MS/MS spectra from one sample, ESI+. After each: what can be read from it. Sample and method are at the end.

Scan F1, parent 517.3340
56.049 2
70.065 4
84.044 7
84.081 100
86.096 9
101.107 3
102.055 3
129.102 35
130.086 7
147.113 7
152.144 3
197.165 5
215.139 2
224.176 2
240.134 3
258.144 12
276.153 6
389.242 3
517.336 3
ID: Ion formula C23H45N6O7+; adduct and structure open. Observed at 15.4 min. Collision energy 50.
Peaks: 517.336 precursor | 258.144 C11H20N3O4+ | 197.165 C11H21N2O+ | 147.113 C6H15N2O2+ | 130.086 C6H12NO2+ | 129.102 C6H13N2O+ | 86.096 C5H12N+ | 84.081 C5H10N+ | 84.044 C4H6NO+

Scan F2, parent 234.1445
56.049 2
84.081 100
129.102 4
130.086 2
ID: Likely formula C9H19N3O4 ([M+H]+, ion C9H20N3O4+). Observed at 15.4 min. Collision energy 50.
Ranked candidates for C9H19N3O4 [M+H]+: Seryl-lysine, NCCCCC(NC(=O)C(N)CO)C(=O)O 33% | Lysyl-serine, NCCCCC(N)C(=O)NC(CO)C(=O)O 5% | none of these 62%
Peaks: 84.081 C5H10N+ (loss of C4H10N2O4)

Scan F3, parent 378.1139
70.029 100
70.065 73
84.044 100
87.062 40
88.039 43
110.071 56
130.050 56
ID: Likely formula C13H19N3O10 ([M+H]+, ion C13H20N3O10+). Observed at 15.4 min. Collision energy 50.
Ranked candidates for C13H19N3O10 [M+H]+: Asp-Asp-Glu, NC(CC(=O)O)C(=O)NC(CC(=O)O)C(=O)NC(CCC(=O)O)C(=O)O 30% | Asp-Glu-Asp, NC(CC(=O)O)C(=O)NC(CCC(=O)O)C(=O)NC(CC(=O)O)C(=O)O 9% | NC(CC(=O)OC(=O)CCC(N)C(=O)OC(=O)CC(N)C(=O)O)C(=O)O 7% | none of these 54%
Peaks: 130.050 C5H8NO3+ | 110.071 C5H8N3+ | 88.039 C3H6NO2+ | 84.044 C4H6NO+ | 70.065 C4H8N+ | 70.029 C3H4NO+

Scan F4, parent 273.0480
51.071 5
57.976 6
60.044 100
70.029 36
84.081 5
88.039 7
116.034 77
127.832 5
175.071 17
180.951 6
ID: Likely formula C6H13N2O8P ([M+H]+, ion C6H14N2O8P+). Likely class: Carboxylic acids and derivatives. Observed at 15.6 min. Collision energy 50.
Ranked candidates for C6H13N2O8P [M+H]+: NC(CO)C(=O)NC(COP(=O)(O)O)C(=O)O (in silico) 13% | NC(COP(=O)(O)O)C(=O)NC(CO)C(=O)O (in silico) 7% | none of these 80%
Peaks: 175.071 C6H11N2O4+ (loss of H3PO4) | 116.034 C4H6NO3+ (loss of C2H8NO5P) | 88.039 C3H6NO2+ (loss of C3H8NO6P) | 84.081 C5H10N+ (loss of CH4NO8P) | 70.029 C3H4NO+ | 60.044 C2H6NO+

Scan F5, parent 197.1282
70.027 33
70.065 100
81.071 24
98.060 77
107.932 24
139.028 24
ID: Ion formula C10H17N2O2+; adduct and structure open. Observed at 15.9 min. Collision energy 50.
Peaks: 98.060 C5H8NO+ (loss of C5H9NO) | 70.065 C4H8N+ (loss of C6H9NO2)

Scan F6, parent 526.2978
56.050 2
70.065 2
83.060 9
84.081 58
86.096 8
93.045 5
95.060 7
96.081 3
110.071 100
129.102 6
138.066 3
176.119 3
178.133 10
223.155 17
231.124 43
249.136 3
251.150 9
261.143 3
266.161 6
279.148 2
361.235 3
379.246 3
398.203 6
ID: Likely formula C23H39N7O7 ([M+H]+, ion C23H40N7O7+). Likely class: Polypeptides. Observed at 15.9 min. Collision energy 50.
Ranked candidates for C23H39N7O7 [M+H]+: CCC(C)C(NC(=O)C(Cc1cnc[nH]1)NC(=O)C(N)CCCCN)C(=O)NC(CCC(=O)O)C(=O)O (in silico) 9% | CC(C)CC(NC(=O)C(Cc1cnc[nH]1)NC(=O)C(N)CCCCN)C(=O)NC(CCC(=O)O)C(=O)O (in silico) 8% | none of these 83%
Peaks: 398.203 C17H28N5O6+ (loss of C6H12N2O) | 266.161 C12H20N5O2+ | 251.150 C12H19N4O2+ | 231.124 C12H15N4O+ | 223.155 C11H19N4O+ | 178.133 C10H16N3+ | 129.102 C6H13N2O+ | 110.071 C5H8N3+ | 95.060 C5H7N2+ | 93.045 C5H5N2+ | 86.096 C5H12N+ | 84.081 C5H10N+ | 83.060 C4H7N2+

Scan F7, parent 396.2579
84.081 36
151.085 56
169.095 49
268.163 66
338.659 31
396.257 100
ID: Likely formula C17H35N5O4 ([M+Na]+, ion C17H35N5NaO4+). Likely class: Polypeptides. Observed at 15.9 min. Collision energy 50.
Ranked candidates for C17H35N5O4 [M+Na]+: lysylvalyllysine, CC(C)C(NC(=O)C(N)CCCCN)C(=O)NC(CCCCN)C(=O)O 25% | none of these 75%
Peaks: 396.257 precursor | 268.163 C11H23N3NaO3+ (loss of C6H12N2O) | 169.095 C6H14N2NaO2+ | 151.085 C6H9N5+• | 84.081 C5H10N+

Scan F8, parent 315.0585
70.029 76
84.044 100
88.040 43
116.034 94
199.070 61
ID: Likely formula C8H15N2O9P ([M+H]+, ion C8H16N2O9P+). Observed at 15.9 min. Collision energy 50.
Ranked candidates for C8H15N2O9P [M+H]+: NC(CCC(=O)O)C(=O)NC(COP(=O)(O)O)C(=O)O (in silico) 12% | CC(OP(=O)(O)O)C(N)C(=O)NC(CC(=O)O)C(=O)O (in silico) 5% | none of these 83%
Peaks: 116.034 C4H6NO3+ (loss of C4H10NO6P) | 88.040 C3H6NO2+ | 84.044 C4H6NO+ | 70.029 C3H4NO+

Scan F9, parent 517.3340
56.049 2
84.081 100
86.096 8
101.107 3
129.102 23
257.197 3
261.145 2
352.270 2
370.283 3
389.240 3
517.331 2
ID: Likely formula C23H44N6O7 ([M+H]+, ion C23H45N6O7+). Likely class: Polypeptides. Observed at 16.1 min. Collision energy 50.
Ranked candidates for C23H44N6O7 [M+H]+: CCC(C)C(NC(=O)C(CCCCN)NC(=O)C(N)CCCCN)C(=O)NC(CCC(=O)O)C(=O)O (in silico) 6% | CC(C)CC(NC(=O)C(CCCCN)NC(=O)C(N)CCCCN)C(=O)NC(CCC(=O)O)C(=O)O (in silico) 4% | none of these 90%
Peaks: 517.331 precursor | 129.102 C6H13N2O+ | 86.096 C5H12N+ | 84.081 C5H10N+

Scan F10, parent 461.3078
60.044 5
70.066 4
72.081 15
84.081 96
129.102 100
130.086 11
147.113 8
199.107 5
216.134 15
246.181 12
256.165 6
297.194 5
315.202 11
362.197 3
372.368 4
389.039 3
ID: Likely formula C20H40N6O6 ([M+H]+, ion C20H41N6O6+). Likely class: Polypeptides. Observed at 16.2 min. Collision energy 50.
Ranked candidates for C20H40N6O6 [M+H]+: CC(C)C(NC(=O)C(CCCCN)NC(=O)C(N)CO)C(=O)NC(CCCCN)C(=O)O (in silico) 19% | none of these 81%
Peaks: 315.202 C14H27N4O4+ (loss of C6H14N2O2) | 256.165 C12H22N3O3+ | 246.181 C11H24N3O3+ | 216.134 C9H18N3O3+ | 199.107 C9H15N2O3+ | 147.113 C6H15N2O2+ | 130.086 C6H12NO2+ | 129.102 C6H13N2O+ | 84.081 C5H10N+ | 72.081 C4H10N+ | 60.044 C2H6NO+

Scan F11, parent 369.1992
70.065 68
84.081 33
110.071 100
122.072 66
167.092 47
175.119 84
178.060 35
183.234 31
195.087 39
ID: Ion formula C14H25N8O4+; adduct and structure open. Likely class: Polypeptides. Observed at 16.6 min. Collision energy 50.
Peaks: 195.087 C8H11N4O2+ (loss of C6H14N4O2) | 175.119 C6H15N4O2+ (loss of C8H10N4O2) | 167.092 C7H11N4O+ | 122.072 C6H8N3+ | 110.071 C5H8N3+ | 84.081 C5H10N+ | 70.065 C4H8N+

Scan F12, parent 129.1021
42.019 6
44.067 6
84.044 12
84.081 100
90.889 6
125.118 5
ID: Likely formula C6H12N2O ([M+H]+, ion C6H13N2O+). Likely class: Carboxylic acids and derivatives. Observed at 16.8 min. Collision energy 50.
Ranked candidates for C6H12N2O [M+H]+: NC1CCCCNC1=O 35% | none of these 65%
Peaks: 84.081 C5H10N+ (loss of CH3NO) | 84.044 C4H6NO+ (loss of C2H7N)

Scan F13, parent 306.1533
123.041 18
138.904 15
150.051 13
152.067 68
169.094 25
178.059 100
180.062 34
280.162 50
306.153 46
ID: Likely formula C12H21N5O3 ([M+Na]+, ion C12H21N5NaO3+). Likely class: Carboxylic acids and derivatives. Observed at 16.9 min. Collision energy 50.
Ranked candidates for C12H21N5O3 [M+Na]+: lysylhistidine, NCCCCC(N)C(=O)NC(Cc1cnc[nH]1)C(=O)O 28% | Histidinyl-Lysine, NCCCCC(NC(=O)C(N)Cc1c[nH]cn1)C(=O)O 6% | none of these 66%
Peaks: 306.153 precursor | 178.059 C6H9N3NaO2+ (loss of C6H12N2O) | 169.094 C6H14N2NaO2+ (loss of C6H7N3O) | 123.041 C5H8NaO2+ (loss of C7H13N5O)

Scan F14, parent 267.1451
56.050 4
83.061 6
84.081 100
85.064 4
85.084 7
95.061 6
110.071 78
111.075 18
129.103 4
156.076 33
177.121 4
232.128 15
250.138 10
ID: Likely formula C12H18N4O3 ([M+H]+, ion C12H19N4O3+). Observed at 17.0 min. Collision energy 50.
Ranked candidates for C12H18N4O3 [M+H]+: O=C(O)C(Cc1cnc[nH]1)NC(=O)C1CCCCN1 (in silico) 19% | none of these 81%
Peaks: 156.076 C6H10N3O2+ (loss of C6H9NO) | 110.071 C5H8N3+ (loss of C7H11NO3) | 95.061 C5H7N2+ (loss of C7H12N2O3) | 85.064 C5H9O+ (loss of C7H10N4O2) | 84.081 C5H10N+ (loss of C7H9N3O3) | 83.061 C4H7N2+ (loss of C8H12N2O3) | 56.050 C3H6N+

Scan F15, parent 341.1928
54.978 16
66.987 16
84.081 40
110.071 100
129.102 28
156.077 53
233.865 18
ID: Likely formula C14H24N6O4 ([M+H]+, ion C14H25N6O4+). Likely class: Polypeptides. Observed at 17.2 min. Collision energy 50.
Peaks: 156.077 C6H10N3O2+ (loss of C8H15N3O2) | 129.102 C6H13N2O+ | 110.071 C5H8N3+ | 84.081 C5H10N+

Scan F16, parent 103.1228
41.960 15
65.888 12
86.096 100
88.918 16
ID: Likely formula C5H14N2 ([M+H]+, ion C5H15N2+). Likely class: Organonitrogen compounds. Observed at 17.3 min. Collision energy 50.
Ranked candidates for C5H14N2 [M+H]+: Cadaverine, NCCCCCN 30% | Dimethylaminopropylamine, CN(C)CCCN 6% | N-Isopropylethylenediamine, CC(C)NCCN 4% | none of these 60%
Peaks: 86.096 C5H12N+ (loss of NH3)

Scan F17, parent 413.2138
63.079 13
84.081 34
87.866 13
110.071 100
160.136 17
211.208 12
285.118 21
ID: Likely formula C17H28N6O6 ([M+H]+, ion C17H29N6O6+). Observed at 17.3 min. Collision energy 50.
Ranked candidates for C17H28N6O6 [M+H]+: NCCCCC(N)C(=O)NC(Cc1cnc[nH]1)C(=O)NC(CCC(=O)O)C(=O)O 46% | none of these 54%
Peaks: 110.071 C5H8N3+ | 84.081 C5H10N+

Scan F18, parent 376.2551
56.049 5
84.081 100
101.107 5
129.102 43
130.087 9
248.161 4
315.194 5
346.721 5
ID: Likely formula C16H33N5O5 ([M+H]+, ion C16H34N5O5+). Likely class: Polypeptides. Observed at 17.4 min. Collision energy 50.
Ranked candidates for C16H33N5O5 [M+H]+: lysylthreonyllysine, CC(O)C(NC(=O)C(N)CCCCN)C(=O)NC(CCCCN)C(=O)O 21% | threonyllysyllysine, CC(O)C(N)C(=O)NC(CCCCN)C(=O)NC(CCCCN)C(=O)O 6% | none of these 73%
Peaks: 130.087 C6H12NO2+ | 129.102 C6H13N2O+ | 101.107 C5H13N2+ | 84.081 C5H10N+ | 56.049 C3H6N+

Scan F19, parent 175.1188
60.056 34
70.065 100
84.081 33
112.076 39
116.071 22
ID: Ion formula C6H15N4O2+; adduct and structure open. Likely class: Carboxylic acids and derivatives. Possibly formed in the source. Observed at 17.6 min. Collision energy 50.
Peaks: 116.071 C5H10NO2+ (loss of CH5N3) | 84.081 C5H10N+ (loss of CH5N3O2) | 70.065 C4H8N+ (loss of C2H7N3O2)

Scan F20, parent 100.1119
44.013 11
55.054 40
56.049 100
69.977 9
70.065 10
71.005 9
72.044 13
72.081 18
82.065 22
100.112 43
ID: Likely formula C6H13N ([M+H]+, ion C6H14N+). Observed at 18.1 min. Collision energy 50.
Ranked candidates for C6H13N [M+H]+: Cyclohexylamine, NC1CCCCC1 20% | 4-Methylpiperidine, CC1CCNCC1 8% | Hexamethyleneimine, C1CCCNCC1 3% | none of these 69%
Peaks: 100.112 precursor | 72.081 C4H10N+ (loss of C2H4) | 70.065 C4H8N+ (loss of C2H6) | 56.049 C3H6N+ (loss of C3H8) | 55.054 C4H7+ (loss of C2H7N)

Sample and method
Organism or sample type: Escherichia coli
Mass spectrometer: Thermo Orbitrap Exploris 240
Time: 2 h
Strain: clinical isolate
Material: culture supernatant
Treatment: untreated growth control
Sample: sample source: E coli bacteria medium supernatant; timepoint: 2h
Dataset: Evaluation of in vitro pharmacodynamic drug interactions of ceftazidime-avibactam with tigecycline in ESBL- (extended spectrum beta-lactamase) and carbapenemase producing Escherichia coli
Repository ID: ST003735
